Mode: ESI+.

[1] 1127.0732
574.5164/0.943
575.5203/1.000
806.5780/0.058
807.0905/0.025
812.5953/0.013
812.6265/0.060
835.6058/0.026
No confident match or formula. tR 7.2 min.

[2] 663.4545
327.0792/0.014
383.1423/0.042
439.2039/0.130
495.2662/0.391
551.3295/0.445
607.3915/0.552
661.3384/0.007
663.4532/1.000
Putatively Tris(2,4-di-tert-butylphenyl)phosphate (C42H63O4P, [M+H]+): c1c(C(C)(C)C)ccc(OP(=O)(Oc2ccc(C(C)(C)C)cc2C(C)(C)C)Oc2ccc(C(C)(C)C)cc2C(C)(C)C)c1C(C)(C)C. tR 7.6 min.
Annotated peaks: m/z 663.4532 C42H64O4P+ precursor; m/z 607.3915 C38H56O4P+; m/z 551.3295 C34H48O4P+; m/z 495.2662 C30H40O4P+; m/z 439.2039 C26H32O4P+; m/z 383.1423 C22H24O4P+

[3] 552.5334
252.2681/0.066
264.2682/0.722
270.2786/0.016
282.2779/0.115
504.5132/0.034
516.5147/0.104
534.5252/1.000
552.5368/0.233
Cer 18:1;O2/17:0, C35H69NO3, [M+H]+; ceramide by its class-specific fragments. tR 7.2 min.
Annotated peaks: m/z 552.5368 C35H70NO3+ precursor; m/z 534.5252 C35H68NO2+; m/z 516.5147 C35H66NO+; m/z 282.2779 C18H36NO+; m/z 264.2682 C18H34N+; m/z 252.2681 C17H34N+

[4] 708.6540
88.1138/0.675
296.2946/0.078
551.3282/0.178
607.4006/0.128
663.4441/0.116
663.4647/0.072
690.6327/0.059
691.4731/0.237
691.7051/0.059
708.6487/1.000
Not annotated. tR 8.1 min.

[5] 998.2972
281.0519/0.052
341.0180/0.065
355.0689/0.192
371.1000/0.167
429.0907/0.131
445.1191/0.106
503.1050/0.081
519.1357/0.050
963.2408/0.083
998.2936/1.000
No confident match or formula. tR 7.3 min.

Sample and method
Species: Rattus norvegicus
This injection: strain: high responder to training (HRT); method: RP LC-QTOF; time: 106 week of age; treatment: 8 weeks exercise training; sex: Female; material: plasma
Project: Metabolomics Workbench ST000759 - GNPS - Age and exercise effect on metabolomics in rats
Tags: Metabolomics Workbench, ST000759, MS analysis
